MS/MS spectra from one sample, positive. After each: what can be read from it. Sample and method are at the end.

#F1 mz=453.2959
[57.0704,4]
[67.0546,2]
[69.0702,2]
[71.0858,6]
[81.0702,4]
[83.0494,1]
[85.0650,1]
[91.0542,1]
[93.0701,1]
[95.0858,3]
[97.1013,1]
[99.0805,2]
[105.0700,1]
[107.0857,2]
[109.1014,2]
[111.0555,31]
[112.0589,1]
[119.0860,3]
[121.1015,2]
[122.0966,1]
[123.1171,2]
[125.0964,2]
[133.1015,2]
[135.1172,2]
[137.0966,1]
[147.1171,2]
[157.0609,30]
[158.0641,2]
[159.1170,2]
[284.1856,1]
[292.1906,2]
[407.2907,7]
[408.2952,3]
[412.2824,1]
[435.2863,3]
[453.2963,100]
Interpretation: Composition C24H41N2O6+; not identified further. Estimated probability 0.92. Observed at 252 s.
Peak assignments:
m/z 57.0704 C4H9+
m/z 67.0546 C5H7+
m/z 69.0702 C5H9+
m/z 71.0858 C5H11+
m/z 81.0702 C6H9+
m/z 83.0494 C5H7O+
m/z 85.0650 C5H9O+
m/z 91.0542 C7H7+
m/z 93.0701 C7H9+
m/z 95.0858 C7H11+
m/z 97.1013 C7H13+
m/z 99.0805 C6H11O+
m/z 105.0700 C8H9+
m/z 107.0857 C8H11+
m/z 109.1014 C8H13+
m/z 111.0555 C5H7N2O+
m/z 119.0860 C9H11+
m/z 121.1015 C9H13+
m/z 122.0966 C8H12N+
m/z 123.1171 C9H15+
m/z 125.0964 C8H13O+
m/z 133.1015 C10H13+
m/z 135.1172 C10H15+
m/z 137.0966 C9H13O+
m/z 147.1171 C11H15+
m/z 157.0609 C6H9N2O3+
m/z 159.1170 C12H15+
m/z 284.1856 C15H26NO4+
m/z 292.1906 C17H26NO3+
m/z 407.2907 C23H39N2O4+ (loss of CH2O2)
m/z 435.2863 C24H39N2O5+ (loss of H2O)
m/z 453.2963 C24H41N2O6+ precursor

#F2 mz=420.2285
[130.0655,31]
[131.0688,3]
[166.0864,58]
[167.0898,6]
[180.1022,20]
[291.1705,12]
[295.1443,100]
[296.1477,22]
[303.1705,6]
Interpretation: Tentative composition C25H30N3O3+. Estimated probability 0.61. Observed at 252 s.
Peak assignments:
m/z 130.0655 C9H8N+
m/z 166.0864 C9H12NO2+
m/z 180.1022 C10H14NO2+
m/z 291.1705 C16H23N2O3+
m/z 295.1443 C18H19N2O2+
m/z 303.1705 C17H23N2O3+

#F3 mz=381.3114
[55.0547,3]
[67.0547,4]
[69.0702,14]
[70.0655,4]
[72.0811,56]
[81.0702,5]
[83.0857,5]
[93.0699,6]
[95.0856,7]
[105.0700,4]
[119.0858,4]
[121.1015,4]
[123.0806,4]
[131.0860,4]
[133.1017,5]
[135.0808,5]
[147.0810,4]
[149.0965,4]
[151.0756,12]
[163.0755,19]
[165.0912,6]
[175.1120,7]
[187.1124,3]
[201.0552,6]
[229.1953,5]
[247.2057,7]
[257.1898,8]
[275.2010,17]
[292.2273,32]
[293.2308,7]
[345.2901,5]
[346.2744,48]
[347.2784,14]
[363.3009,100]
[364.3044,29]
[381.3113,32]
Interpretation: C22H41N2O3+; most likely C22H40N2O3 as [M+H]+. No structure assigned. Estimated probability 0.94. Observed at 253 s.
Peak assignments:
m/z 69.0702 C5H9+
m/z 72.0811 C4H10N+
m/z 81.0702 C6H9+
m/z 83.0857 C6H11+
m/z 93.0699 C7H9+
m/z 95.0856 C7H11+
m/z 123.0806 C8H11O+
m/z 133.1017 C10H13+
m/z 135.0808 C9H11O+
m/z 147.0810 C10H11O+
m/z 149.0965 C10H13O+
m/z 151.0756 C9H11O2+
m/z 163.0755 C10H11O2+
m/z 165.0912 C10H13O2+
m/z 175.1120 C12H15O+
m/z 247.2057 C17H27O+
m/z 292.2273 C18H30NO2+ (loss of C4H11NO)
m/z 345.2901 C22H37N2O+ (loss of 2 H2O)
m/z 346.2744 C22H36NO2+ (loss of H2O + NH3)
m/z 363.3009 C22H39N2O2+ (loss of H2O)
m/z 381.3113 C22H41N2O3+ precursor

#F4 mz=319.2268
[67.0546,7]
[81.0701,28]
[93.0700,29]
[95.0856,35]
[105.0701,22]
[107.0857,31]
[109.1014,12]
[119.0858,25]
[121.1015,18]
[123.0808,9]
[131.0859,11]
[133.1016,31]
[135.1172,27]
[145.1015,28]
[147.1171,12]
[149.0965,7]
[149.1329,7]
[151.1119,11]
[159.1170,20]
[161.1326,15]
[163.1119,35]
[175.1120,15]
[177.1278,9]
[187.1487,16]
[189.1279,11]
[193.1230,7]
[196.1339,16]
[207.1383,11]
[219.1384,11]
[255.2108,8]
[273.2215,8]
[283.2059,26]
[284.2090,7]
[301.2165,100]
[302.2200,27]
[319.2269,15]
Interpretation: Composition C20H31O3+; not identified further. Estimated probability 0.99. Observed at 254 s.
Peak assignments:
m/z 67.0546 C5H7+
m/z 81.0701 C6H9+
m/z 93.0700 C7H9+
m/z 95.0856 C7H11+
m/z 105.0701 C8H9+
m/z 107.0857 C8H11+
m/z 109.1014 C8H13+
m/z 119.0858 C9H11+
m/z 121.1015 C9H13+
m/z 123.0808 C8H11O+
m/z 131.0859 C10H11+
m/z 133.1016 C10H13+
m/z 135.1172 C10H15+
m/z 145.1015 C11H13+
m/z 147.1171 C11H15+
m/z 149.0965 C10H13O+
m/z 149.1329 C11H17+
m/z 151.1119 C10H15O+
m/z 159.1170 C12H15+
m/z 161.1326 C12H17+
m/z 163.1119 C11H15O+
m/z 175.1120 C12H15O+
m/z 177.1278 C12H17O+
m/z 187.1487 C14H19+
m/z 189.1279 C13H17O+
m/z 193.1230 C12H17O2+
m/z 207.1383 C13H19O2+
m/z 219.1384 C14H19O2+
m/z 255.2108 C19H27+ (loss of CH2O2 + H2O)
m/z 273.2215 C19H29O+ (loss of CH2O2)
m/z 283.2059 C20H27O+ (loss of 2 H2O)
m/z 301.2165 C20H29O2+ (loss of H2O)
m/z 319.2269 C20H31O3+ precursor

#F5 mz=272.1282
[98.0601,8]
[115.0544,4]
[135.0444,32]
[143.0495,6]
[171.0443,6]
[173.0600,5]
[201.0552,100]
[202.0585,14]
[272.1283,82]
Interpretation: Piperyline, C16H17NO3, [M+H]+, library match (level 2). SMILES O=C(C=CC=Cc1ccc2c(c1)OCO2)N1CCCC1. Observed at 255 s.
Peak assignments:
m/z 98.0601 C5H8NO+ (*C(=O)N1CCCC1)
m/z 115.0544 C9H7+
m/z 135.0444 C8H7O2+
m/z 143.0495 C10H7O+
m/z 171.0443 C11H7O2+
m/z 173.0600 C11H9O2+ (*C=CC=Cc1ccc2c(c1)OCO2)
m/z 201.0552 C12H9O3+ (*C(=O)C=CC=Cc1ccc2c(c1)OCO2)
m/z 272.1283 C16H18NO3+ precursor

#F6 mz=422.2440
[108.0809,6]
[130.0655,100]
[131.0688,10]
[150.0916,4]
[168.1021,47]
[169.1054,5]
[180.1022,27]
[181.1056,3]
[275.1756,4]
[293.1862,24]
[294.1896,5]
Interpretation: Composition C25H32N3O3+; not identified further. Estimated probability 0.94. Observed at 255 s.
Peak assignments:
m/z 108.0809 C7H10N+
m/z 130.0655 C9H8N+
m/z 168.1021 C9H14NO2+
m/z 180.1022 C10H14NO2+
m/z 293.1862 C16H25N2O3+

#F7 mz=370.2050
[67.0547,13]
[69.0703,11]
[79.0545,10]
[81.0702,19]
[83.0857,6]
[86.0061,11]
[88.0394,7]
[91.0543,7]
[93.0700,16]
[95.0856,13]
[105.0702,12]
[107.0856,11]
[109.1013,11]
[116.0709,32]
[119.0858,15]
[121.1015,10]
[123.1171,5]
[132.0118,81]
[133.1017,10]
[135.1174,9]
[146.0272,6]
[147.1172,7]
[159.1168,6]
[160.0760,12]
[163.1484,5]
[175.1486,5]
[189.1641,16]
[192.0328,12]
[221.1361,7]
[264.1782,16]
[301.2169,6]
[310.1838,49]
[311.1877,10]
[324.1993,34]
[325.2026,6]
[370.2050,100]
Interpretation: C19H32NO4S+; most likely C19H31NO4S as [M+H]+. No structure assigned. Likely class: Carboxylic acids and derivatives. Estimated probability 0.87. Observed at 259 s.
Peak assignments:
m/z 67.0547 C5H7+
m/z 69.0703 C5H9+
m/z 79.0545 C6H7+
m/z 81.0702 C6H9+
m/z 83.0857 C6H11+
m/z 86.0061 C3H4NS+
m/z 88.0394 C3H6NO2+
m/z 91.0543 C7H7+
m/z 93.0700 C7H9+
m/z 95.0856 C7H11+
m/z 105.0702 C8H9+
m/z 107.0856 C8H11+
m/z 109.1013 C8H13+
m/z 116.0709 C5H10NO2+
m/z 119.0858 C9H11+
m/z 121.1015 C9H13+
m/z 123.1171 C9H15+
m/z 132.0118 C4H6NO2S+
m/z 133.1017 C10H13+
m/z 135.1174 C10H15+
m/z 146.0272 C5H8NO2S+
m/z 147.1172 C11H15+
m/z 159.1168 C12H15+
m/z 160.0760 C10H10NO+
m/z 163.1484 C12H19+
m/z 175.1486 C13H19+
m/z 189.1641 C14H21+
m/z 192.0328 C6H10NO4S+
m/z 264.1782 C16H26NS+
m/z 310.1838 C17H28NO2S+ (loss of C2H4O2)
m/z 324.1993 C18H30NO2S+ (loss of CH2O2)
m/z 370.2050 C19H32NO4S+ precursor

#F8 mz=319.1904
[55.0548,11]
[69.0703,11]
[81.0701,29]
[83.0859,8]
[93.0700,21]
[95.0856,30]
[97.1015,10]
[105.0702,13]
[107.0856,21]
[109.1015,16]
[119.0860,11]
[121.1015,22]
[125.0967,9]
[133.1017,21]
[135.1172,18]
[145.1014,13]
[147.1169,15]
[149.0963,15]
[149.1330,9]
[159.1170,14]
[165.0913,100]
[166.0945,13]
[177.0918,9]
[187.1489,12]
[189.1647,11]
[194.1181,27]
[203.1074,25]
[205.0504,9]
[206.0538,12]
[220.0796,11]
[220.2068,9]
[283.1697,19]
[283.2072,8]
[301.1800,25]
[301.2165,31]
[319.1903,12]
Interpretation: Composition C19H27O4+; not identified further. Estimated probability 1.00. Observed at 260 s.
Peak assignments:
m/z 55.0548 C4H7+
m/z 69.0703 C5H9+
m/z 81.0701 C6H9+
m/z 83.0859 C6H11+
m/z 93.0700 C7H9+
m/z 95.0856 C7H11+
m/z 97.1015 C7H13+
m/z 105.0702 C8H9+
m/z 107.0856 C8H11+
m/z 109.1015 C8H13+
m/z 119.0860 C9H11+
m/z 121.1015 C9H13+
m/z 125.0967 C8H13O+
m/z 133.1017 C10H13+
m/z 135.1172 C10H15+
m/z 145.1014 C11H13+
m/z 147.1169 C11H15+
m/z 149.0963 C10H13O+
m/z 149.1330 C11H17+
m/z 159.1170 C12H15+
m/z 165.0913 C10H13O2+
m/z 177.0918 C11H13O2+
m/z 187.1489 C14H19+
m/z 189.1647 C14H21+
m/z 203.1074 C13H15O2+
m/z 205.0504 C11H9O4+
m/z 283.1697 C19H23O2+ (loss of 2 H2O)
m/z 301.1800 C19H25O3+ (loss of H2O)
m/z 319.1903 C19H27O4+ precursor

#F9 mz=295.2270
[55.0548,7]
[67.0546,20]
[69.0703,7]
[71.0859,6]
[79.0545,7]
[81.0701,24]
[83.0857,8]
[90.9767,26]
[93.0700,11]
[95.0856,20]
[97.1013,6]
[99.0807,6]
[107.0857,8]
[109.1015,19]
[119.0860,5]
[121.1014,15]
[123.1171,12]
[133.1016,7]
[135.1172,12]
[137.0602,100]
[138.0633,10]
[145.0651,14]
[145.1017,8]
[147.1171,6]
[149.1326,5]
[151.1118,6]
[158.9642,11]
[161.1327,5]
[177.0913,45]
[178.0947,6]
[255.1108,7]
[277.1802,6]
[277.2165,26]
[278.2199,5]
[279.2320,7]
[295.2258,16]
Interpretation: Composition C18H31O3+; not identified further. Estimated probability 0.99. Observed at 261 s.
Peak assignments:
m/z 55.0548 C4H7+
m/z 67.0546 C5H7+
m/z 69.0703 C5H9+
m/z 71.0859 C5H11+
m/z 79.0545 C6H7+
m/z 81.0701 C6H9+
m/z 83.0857 C6H11+
m/z 93.0700 C7H9+
m/z 95.0856 C7H11+
m/z 97.1013 C7H13+
m/z 99.0807 C6H11O+
m/z 107.0857 C8H11+
m/z 109.1015 C8H13+
m/z 119.0860 C9H11+
m/z 121.1014 C9H13+
m/z 123.1171 C9H15+
m/z 133.1016 C10H13+
m/z 135.1172 C10H15+
m/z 137.0602 C8H9O2+
m/z 145.0651 C10H9O+
m/z 145.1017 C11H13+
m/z 147.1171 C11H15+
m/z 149.1326 C11H17+
m/z 151.1118 C10H15O+
m/z 161.1327 C12H17+
m/z 277.2165 C18H29O2+ (loss of H2O)
m/z 295.2258 C18H31O3+ precursor

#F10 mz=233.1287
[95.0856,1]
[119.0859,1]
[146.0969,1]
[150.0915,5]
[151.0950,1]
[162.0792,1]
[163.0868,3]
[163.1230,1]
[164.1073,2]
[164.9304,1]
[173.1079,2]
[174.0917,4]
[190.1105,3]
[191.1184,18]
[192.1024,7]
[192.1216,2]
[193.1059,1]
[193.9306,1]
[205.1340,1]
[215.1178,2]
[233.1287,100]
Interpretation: Composition C13H17N2O2+; not identified further. Estimated probability 1.00. Observed at 262 s.
Peak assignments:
m/z 146.0969 C10H12N+ (loss of C3H5NO2)
m/z 150.0915 C9H12NO+ (loss of C4H5NO)
m/z 163.0868 C9H11N2O+ (loss of C4H6O)
m/z 163.1230 C10H15N2+ (loss of C3H2O2)
m/z 164.1073 C10H14NO+ (loss of C3H3NO)
m/z 173.1079 C11H13N2+ (loss of C2H4O2)
m/z 174.0917 C11H12NO+ (loss of C2H5NO)
m/z 190.1105 C11H14N2O+•
m/z 191.1184 C11H15N2O+ (loss of C2H2O)
m/z 192.1024 C11H14NO2+ (loss of C2H3N)
m/z 215.1178 C13H15N2O+ (loss of H2O)
m/z 233.1287 C13H17N2O2+ precursor

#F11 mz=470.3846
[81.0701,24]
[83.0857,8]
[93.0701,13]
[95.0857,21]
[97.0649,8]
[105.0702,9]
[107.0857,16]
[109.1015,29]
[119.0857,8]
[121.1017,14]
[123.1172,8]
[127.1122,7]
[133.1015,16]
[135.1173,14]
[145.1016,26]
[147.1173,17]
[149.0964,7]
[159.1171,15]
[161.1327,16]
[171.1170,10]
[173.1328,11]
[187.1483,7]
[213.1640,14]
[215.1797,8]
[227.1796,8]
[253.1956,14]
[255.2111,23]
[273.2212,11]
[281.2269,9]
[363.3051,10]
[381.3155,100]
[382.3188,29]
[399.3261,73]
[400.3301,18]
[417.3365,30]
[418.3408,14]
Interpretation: C27H52NO5+; most likely C27H48O5 as [M+NH4]+. No structure assigned. Likely class: Steroids and steroid derivatives. Estimated probability 0.99. Observed at 262 s.
Peak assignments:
m/z 81.0701 C6H9+
m/z 83.0857 C6H11+
m/z 93.0701 C7H9+
m/z 95.0857 C7H11+
m/z 97.0649 C6H9O+
m/z 105.0702 C8H9+
m/z 107.0857 C8H11+
m/z 109.1015 C8H13+
m/z 119.0857 C9H11+
m/z 121.1017 C9H13+
m/z 123.1172 C9H15+
m/z 127.1122 C8H15O+
m/z 133.1015 C10H13+
m/z 135.1173 C10H15+
m/z 145.1016 C11H13+
m/z 147.1173 C11H15+
m/z 149.0964 C10H13O+
m/z 159.1171 C12H15+
m/z 161.1327 C12H17+
m/z 171.1170 C13H15+
m/z 173.1328 C13H17+
m/z 187.1483 C14H19+
m/z 213.1640 C16H21+
m/z 215.1797 C16H23+
m/z 227.1796 C17H23+
m/z 253.1956 C19H25+
m/z 255.2111 C19H27+
m/z 381.3155 C27H41O+ (loss of H11NO4)
m/z 399.3261 C27H43O2+ (loss of H9NO3)
m/z 417.3365 C27H45O3+ (loss of 2 H2O + NH3)
Structure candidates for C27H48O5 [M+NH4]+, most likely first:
5beta-Bufol, CC(CCCC(C)(O)CO)C1CCC2C3C(O)CC4CC(O)CCC4(C)C3CC(O)C12C: 14%
5b-Cholestane-3a,7a,12a,24,25-pentol, CC(CCC(O)C(C)(C)O)C1CCC2C3C(O)CC4CC(O)CCC4(C)C3CC(O)C12C: 8%
5b-Cholestane-3a,7a,12a,23R,25-pentol, CC(CC(O)CC(C)(C)O)C1CCC2C3C(O)CC4CC(O)CCC4(C)C3CC(O)C12C: 5%
5beta-cholestane-3alpha,7alpha,12alpha,24,26-pentol, CC(CO)C(O)CCC(C)C1CCC2C3C(O)CC4CC(O)CCC4(C)C3CC(O)C12C: 4%
none of these: 69%

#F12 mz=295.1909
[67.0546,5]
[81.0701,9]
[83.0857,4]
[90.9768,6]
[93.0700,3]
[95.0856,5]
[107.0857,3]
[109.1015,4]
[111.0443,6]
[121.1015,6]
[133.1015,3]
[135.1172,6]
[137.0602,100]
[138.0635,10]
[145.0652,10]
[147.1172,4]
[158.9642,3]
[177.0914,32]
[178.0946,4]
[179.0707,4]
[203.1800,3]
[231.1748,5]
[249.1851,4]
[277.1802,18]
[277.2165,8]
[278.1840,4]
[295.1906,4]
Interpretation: Composition C17H27O4+; not identified further. Estimated probability 1.00. Observed at 263 s.
Peak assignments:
m/z 67.0546 C5H7+
m/z 81.0701 C6H9+
m/z 83.0857 C6H11+
m/z 95.0856 C7H11+
m/z 109.1015 C8H13+
m/z 111.0443 C6H7O2+
m/z 121.1015 C9H13+
m/z 135.1172 C10H15+
m/z 137.0602 C8H9O2+
m/z 145.0652 C10H9O+
m/z 177.0914 C11H13O2+
m/z 179.0707 C10H11O3+
m/z 231.1748 C16H23O+ (loss of CH2O2 + H2O)
m/z 249.1851 C16H25O2+ (loss of CH2O2)
m/z 277.1802 C17H25O3+ (loss of H2O)
m/z 295.1906 C17H27O4+ precursor

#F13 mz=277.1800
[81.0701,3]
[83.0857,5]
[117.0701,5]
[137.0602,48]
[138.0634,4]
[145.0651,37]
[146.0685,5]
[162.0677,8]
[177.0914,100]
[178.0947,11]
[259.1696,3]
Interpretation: Composition C17H25O3+; not identified further. Likely class: Phenols. Estimated probability 1.00. Observed at 263 s.
Peak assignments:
m/z 83.0857 C6H11+
m/z 117.0701 C9H9+
m/z 137.0602 C8H9O2+
m/z 145.0651 C10H9O+
m/z 177.0914 C11H13O2+

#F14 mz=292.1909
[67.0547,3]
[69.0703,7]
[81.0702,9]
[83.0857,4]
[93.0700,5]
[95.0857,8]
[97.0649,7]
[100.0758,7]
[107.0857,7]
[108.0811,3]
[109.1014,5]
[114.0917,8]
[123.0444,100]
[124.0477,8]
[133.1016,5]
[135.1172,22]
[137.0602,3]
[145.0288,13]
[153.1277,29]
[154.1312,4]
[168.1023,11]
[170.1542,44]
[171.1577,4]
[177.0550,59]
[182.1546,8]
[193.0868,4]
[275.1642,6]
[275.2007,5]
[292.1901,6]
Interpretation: Composition C17H26NO3+; not identified further. Estimated probability 1.00. Observed at 263 s.
Peak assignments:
m/z 69.0703 C5H9+
m/z 81.0702 C6H9+
m/z 83.0857 C6H11+
m/z 93.0700 C7H9+
m/z 95.0857 C7H11+
m/z 97.0649 C6H9O+
m/z 100.0758 C5H10NO+
m/z 107.0857 C8H11+
m/z 109.1014 C8H13+
m/z 114.0917 C6H12NO+
m/z 123.0444 C7H7O2+
m/z 133.1016 C10H13+
m/z 135.1172 C10H15+
m/z 145.0288 C9H5O2+
m/z 153.1277 C10H17O+
m/z 168.1023 C9H14NO2+
m/z 170.1542 C10H20NO+
m/z 177.0550 C10H9O3+
m/z 182.1546 C11H20NO+
m/z 275.1642 C17H23O3+ (loss of NH3)
m/z 292.1901 C17H26NO3+ precursor

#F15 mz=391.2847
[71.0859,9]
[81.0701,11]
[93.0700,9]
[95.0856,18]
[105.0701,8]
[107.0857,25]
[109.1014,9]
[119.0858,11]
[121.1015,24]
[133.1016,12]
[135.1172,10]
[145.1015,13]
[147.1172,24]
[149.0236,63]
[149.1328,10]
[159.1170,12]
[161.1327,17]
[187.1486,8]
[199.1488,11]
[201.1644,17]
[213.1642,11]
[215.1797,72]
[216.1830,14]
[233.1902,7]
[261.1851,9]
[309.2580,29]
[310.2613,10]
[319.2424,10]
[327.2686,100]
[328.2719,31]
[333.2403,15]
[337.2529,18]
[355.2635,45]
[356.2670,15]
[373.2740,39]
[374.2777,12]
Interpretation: Formula C24H38O4, ion [M+H]+. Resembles 12-Ketolithocholic acid (CC(CCC(=O)O)C1CCC2C3CCC4CC(O)CCC4(C)C3CC(=O)C12C) but not peak for peak; possibly an isomer. Observed at 265 s.
Peak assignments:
m/z 95.0856 C7H11+
m/z 105.0701 C8H9+
m/z 107.0857 C8H11+
m/z 109.1014 C8H13+
m/z 119.0858 C9H11+
m/z 121.1015 C9H13+
m/z 133.1016 C10H13+
m/z 135.1172 C10H15+
m/z 145.1015 C11H13+
m/z 147.1172 C11H15+
m/z 149.1328 C11H17+
m/z 159.1170 C12H15+
m/z 161.1327 C12H17+
m/z 187.1486 C14H19+
m/z 199.1488 C15H19+
m/z 201.1644 C15H21+
m/z 213.1642 C16H21+
m/z 215.1797 C16H23+
m/z 261.1851 C17H25O2+
m/z 309.2580 C23H33+ (loss of CH6O4)
m/z 319.2424 C24H31+ (loss of H8O4)
m/z 327.2686 C23H35O+ (loss of CH2O2 + H2O)
m/z 337.2529 C24H33O+ (loss of 3 H2O)
m/z 355.2635 C24H35O2+ (loss of 2 H2O)
m/z 373.2740 C24H37O3+ (loss of H2O)

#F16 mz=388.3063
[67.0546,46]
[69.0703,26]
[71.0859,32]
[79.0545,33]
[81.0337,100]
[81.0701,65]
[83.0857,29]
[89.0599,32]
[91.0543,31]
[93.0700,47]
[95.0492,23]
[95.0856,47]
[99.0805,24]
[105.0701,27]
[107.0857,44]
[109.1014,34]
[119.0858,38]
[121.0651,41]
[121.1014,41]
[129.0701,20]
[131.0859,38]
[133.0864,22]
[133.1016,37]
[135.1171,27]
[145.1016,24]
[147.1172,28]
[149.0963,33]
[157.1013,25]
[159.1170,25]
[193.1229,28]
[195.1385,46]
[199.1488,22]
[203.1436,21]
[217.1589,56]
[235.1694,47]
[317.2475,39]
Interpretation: C21H42NO5+; most likely C21H38O5 as [M+NH4]+. No structure assigned. Likely class: Fatty Acyls. Estimated probability 0.96. Observed at 267 s.
Peak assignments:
m/z 67.0546 C5H7+
m/z 69.0703 C5H9+
m/z 71.0859 C5H11+
m/z 79.0545 C6H7+
m/z 81.0337 C5H5O+
m/z 81.0701 C6H9+
m/z 83.0857 C6H11+
m/z 91.0543 C7H7+
m/z 93.0700 C7H9+
m/z 95.0492 C6H7O+
m/z 95.0856 C7H11+
m/z 99.0805 C6H11O+
m/z 105.0701 C8H9+
m/z 107.0857 C8H11+
m/z 109.1014 C8H13+
m/z 119.0858 C9H11+
m/z 121.0651 C8H9O+
m/z 121.1014 C9H13+
m/z 129.0701 C10H9+
m/z 131.0859 C10H11+
m/z 133.1016 C10H13+
m/z 135.1171 C10H15+
m/z 145.1016 C11H13+
m/z 147.1172 C11H15+
m/z 149.0963 C10H13O+
m/z 157.1013 C12H13+
m/z 159.1170 C12H15+
m/z 193.1229 C12H17O2+
m/z 195.1385 C12H19O2+
m/z 199.1488 C15H19+
m/z 203.1436 C14H19O+
m/z 317.2475 C21H33O2+ (loss of H9NO3)

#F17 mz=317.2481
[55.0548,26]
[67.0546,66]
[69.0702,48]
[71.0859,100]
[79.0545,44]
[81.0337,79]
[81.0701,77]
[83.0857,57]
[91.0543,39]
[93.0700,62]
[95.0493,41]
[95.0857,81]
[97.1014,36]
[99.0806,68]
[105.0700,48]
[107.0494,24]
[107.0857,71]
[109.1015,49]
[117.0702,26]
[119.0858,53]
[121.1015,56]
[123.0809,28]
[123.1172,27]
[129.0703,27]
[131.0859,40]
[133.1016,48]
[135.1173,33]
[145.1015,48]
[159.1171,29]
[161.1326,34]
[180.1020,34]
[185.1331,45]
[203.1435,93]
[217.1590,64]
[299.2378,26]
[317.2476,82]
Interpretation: Composition C21H33O2+; not identified further. Estimated probability 0.99. Co-elutes with F16, which gives this ion as a fragment: possibly formed in the source. Observed at 267 s.
Peak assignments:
m/z 55.0548 C4H7+
m/z 67.0546 C5H7+
m/z 69.0702 C5H9+
m/z 71.0859 C5H11+
m/z 79.0545 C6H7+
m/z 81.0337 C5H5O+
m/z 81.0701 C6H9+
m/z 83.0857 C6H11+
m/z 91.0543 C7H7+
m/z 93.0700 C7H9+
m/z 95.0493 C6H7O+
m/z 95.0857 C7H11+
m/z 97.1014 C7H13+
m/z 99.0806 C6H11O+
m/z 105.0700 C8H9+
m/z 107.0494 C7H7O+
m/z 107.0857 C8H11+
m/z 109.1015 C8H13+
m/z 117.0702 C9H9+
m/z 119.0858 C9H11+
m/z 121.1015 C9H13+
m/z 123.0809 C8H11O+
m/z 123.1172 C9H15+
m/z 129.0703 C10H9+
m/z 131.0859 C10H11+
m/z 133.1016 C10H13+
m/z 135.1173 C10H15+
m/z 145.1015 C11H13+
m/z 159.1171 C12H15+
m/z 161.1326 C12H17+
m/z 185.1331 C14H17+
m/z 203.1435 C14H19O+
m/z 217.1590 C15H21O+
m/z 299.2378 C21H31O+ (loss of H2O)
m/z 317.2476 C21H33O2+ precursor

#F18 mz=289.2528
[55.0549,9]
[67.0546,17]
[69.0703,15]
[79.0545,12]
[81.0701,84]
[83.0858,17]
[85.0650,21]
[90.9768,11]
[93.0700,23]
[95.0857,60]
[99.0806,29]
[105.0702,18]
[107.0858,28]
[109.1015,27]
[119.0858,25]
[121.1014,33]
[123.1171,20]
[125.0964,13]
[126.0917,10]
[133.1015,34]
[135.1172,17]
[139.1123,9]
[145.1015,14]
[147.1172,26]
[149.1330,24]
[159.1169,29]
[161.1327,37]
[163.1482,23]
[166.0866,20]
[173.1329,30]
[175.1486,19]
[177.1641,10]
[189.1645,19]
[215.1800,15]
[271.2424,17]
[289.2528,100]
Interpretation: Composition C20H33O+; not identified further. Estimated probability 1.00. Observed at 267 s.
Peak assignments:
m/z 55.0549 C4H7+
m/z 67.0546 C5H7+
m/z 69.0703 C5H9+
m/z 79.0545 C6H7+
m/z 81.0701 C6H9+
m/z 83.0858 C6H11+
m/z 85.0650 C5H9O+
m/z 93.0700 C7H9+
m/z 95.0857 C7H11+
m/z 99.0806 C6H11O+
m/z 105.0702 C8H9+
m/z 107.0858 C8H11+
m/z 109.1015 C8H13+
m/z 119.0858 C9H11+
m/z 121.1014 C9H13+
m/z 123.1171 C9H15+
m/z 125.0964 C8H13O+
m/z 133.1015 C10H13+
m/z 135.1172 C10H15+
m/z 139.1123 C9H15O+
m/z 145.1015 C11H13+
m/z 147.1172 C11H15+
m/z 149.1330 C11H17+
m/z 159.1169 C12H15+
m/z 161.1327 C12H17+
m/z 163.1482 C12H19+
m/z 173.1329 C13H17+
m/z 175.1486 C13H19+
m/z 177.1641 C13H21+
m/z 189.1645 C14H21+
m/z 215.1800 C16H23+ (loss of C4H10O)
m/z 271.2424 C20H31+ (loss of H2O)
m/z 289.2528 C20H33O+ precursor

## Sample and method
Species: Homo sapiens
Acquired on: Q Exactive
Sample: material form: lyophilized; treatment: vegan diet; extract: methanol-water (1:1); material: feces; method: Q Exactive, C18 reverse phase, positive mode
Study: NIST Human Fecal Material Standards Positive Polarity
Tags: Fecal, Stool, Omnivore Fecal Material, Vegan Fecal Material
